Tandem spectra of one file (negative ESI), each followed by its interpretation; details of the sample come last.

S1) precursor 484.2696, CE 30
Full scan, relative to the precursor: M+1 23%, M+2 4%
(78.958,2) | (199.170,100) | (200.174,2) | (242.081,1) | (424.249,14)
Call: Lipid: LPC 12:0 (C20H42NO7P, [M+HCOO]-). Retention time: 5.2 min.
Annotated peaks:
- 424.249 C19H39NO7P- loss of C2H4O2
- 199.170 C12H23O2-

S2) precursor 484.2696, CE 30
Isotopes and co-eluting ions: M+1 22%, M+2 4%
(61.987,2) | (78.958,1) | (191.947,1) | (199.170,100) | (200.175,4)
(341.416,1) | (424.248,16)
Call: lysophosphatidylcholine; LPC 12:0; C20H42NO7P; [M+HCOO]-. The spectrum gives chain length, not branching or attachment site. Retention time: 5.4 min.
Annotated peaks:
- 424.248 C19H39NO7P- loss of C2H4O2
- 199.170 C12H23O2-

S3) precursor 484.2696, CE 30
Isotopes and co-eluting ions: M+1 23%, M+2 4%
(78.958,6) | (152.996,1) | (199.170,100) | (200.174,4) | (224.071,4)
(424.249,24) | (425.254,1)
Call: Fragments are those of a lysophosphatidylcholine. Mass fits LPC 12:0, C20H42NO7P, as [M+HCOO]-. Retention time: 5.6 min.
Annotated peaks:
- 424.249 C19H39NO7P- loss of C2H4O2
- 199.170 C12H23O2-

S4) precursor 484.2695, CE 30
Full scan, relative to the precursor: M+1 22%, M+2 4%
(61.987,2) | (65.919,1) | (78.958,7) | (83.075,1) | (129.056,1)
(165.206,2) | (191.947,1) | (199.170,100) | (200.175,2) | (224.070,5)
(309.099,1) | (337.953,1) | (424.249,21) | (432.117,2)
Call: [M+HCOO]- of LPC 12:0, C20H42NO7P (rule-based lipid annotation). Retention time: 5.7 min.
Annotated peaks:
- 424.249 C19H39NO7P- loss of C2H4O2
- 224.070 C7H15NO5P-
- 199.170 C12H23O2-

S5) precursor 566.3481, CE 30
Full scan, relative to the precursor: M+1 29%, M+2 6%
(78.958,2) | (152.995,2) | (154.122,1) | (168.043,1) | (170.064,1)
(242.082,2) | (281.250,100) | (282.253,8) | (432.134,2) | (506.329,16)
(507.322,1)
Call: Lipid: LPC 18:1 (C26H52NO7P, [M+HCOO]-). Retention time: 8.0 min.
Annotated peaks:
- 506.329 C25H49NO7P- loss of C2H4O2
- 281.250 C18H33O2-

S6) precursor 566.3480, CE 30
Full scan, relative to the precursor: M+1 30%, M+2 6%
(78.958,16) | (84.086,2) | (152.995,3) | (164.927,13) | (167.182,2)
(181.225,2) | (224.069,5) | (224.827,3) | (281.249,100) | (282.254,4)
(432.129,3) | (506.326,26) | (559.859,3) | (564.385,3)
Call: Fragments are those of a lysophosphatidylcholine. Mass fits LPC 18:1, C26H52NO7P, as [M+HCOO]-. Retention time: 8.1 min.
Annotated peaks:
- 506.326 C25H49NO7P- loss of C2H4O2
- 281.249 C18H33O2-
- 224.069 C7H15NO5P-

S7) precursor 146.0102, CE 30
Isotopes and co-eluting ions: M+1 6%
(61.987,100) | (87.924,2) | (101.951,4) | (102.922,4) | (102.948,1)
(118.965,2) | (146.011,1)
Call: Unknown. Retention time: 8.3 min.

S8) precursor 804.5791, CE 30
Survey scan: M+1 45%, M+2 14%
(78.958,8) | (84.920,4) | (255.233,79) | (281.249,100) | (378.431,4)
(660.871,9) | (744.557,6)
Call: phosphatidylcholine; PC 16:0_18:1; C42H82NO8P; [M+HCOO]-. Double-bond positions are not determined. Retention time: 8.3 min.
Annotated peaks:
- 744.557 C41H79NO8P- loss of C2H4O2
- 281.249 C18H33O2-
- 255.233 C16H31O2-

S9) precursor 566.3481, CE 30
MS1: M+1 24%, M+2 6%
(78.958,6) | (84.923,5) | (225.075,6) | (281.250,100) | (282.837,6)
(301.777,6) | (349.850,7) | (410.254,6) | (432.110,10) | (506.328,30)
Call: lysophosphatidylcholine; LPC 18:1; C26H52NO7P; [M+HCOO]-. Retention time: 8.4 min.
Annotated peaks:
- 506.328 C25H49NO7P- loss of C2H4O2
- 281.250 C18H33O2-

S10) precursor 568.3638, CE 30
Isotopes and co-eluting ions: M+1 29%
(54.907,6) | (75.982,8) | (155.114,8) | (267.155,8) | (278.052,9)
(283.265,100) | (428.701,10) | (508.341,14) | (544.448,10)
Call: lysophosphatidylcholine; LPC 18:0; C26H54NO7P; [M+HCOO]-. Retention time: 8.9 min.
Annotated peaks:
- 508.341 C25H51NO7P- loss of C2H4O2
- 283.265 C18H35O2-

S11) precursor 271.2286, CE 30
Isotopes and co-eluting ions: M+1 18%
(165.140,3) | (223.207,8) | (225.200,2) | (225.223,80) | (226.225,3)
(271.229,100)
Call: Composition C16H31O3-; not identified further. Class: Fatty Acyls. Confidence 1.00. Retention time: 9.9 min.
Annotated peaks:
- 271.229 C16H31O3- precursor
- 225.223 C15H29O- loss of CH2O2
- 223.207 C15H27O- loss of CH4O2

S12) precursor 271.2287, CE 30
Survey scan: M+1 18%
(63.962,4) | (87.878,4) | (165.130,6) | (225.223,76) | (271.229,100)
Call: Composition C16H31O3-; not identified further. Class: Fatty Acyls. Confidence 0.92. Retention time: 10.1 min.
Annotated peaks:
- 271.229 C16H31O3- precursor
- 225.223 C15H29O- loss of CH2O2

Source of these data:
Organism: Homo sapiens
Acquired on: Thermo Q Exactive Orbitrap
Sample: time: 24 h; material: cultured cells; strain: 5637 bladder cancer cell line; treatment: normoxia (control); method: negative mode, reversed phase; chromatography: Reversed phase; Acquity UPLC HSS T3 (150 x 2.1mm,1.8um)
Dataset: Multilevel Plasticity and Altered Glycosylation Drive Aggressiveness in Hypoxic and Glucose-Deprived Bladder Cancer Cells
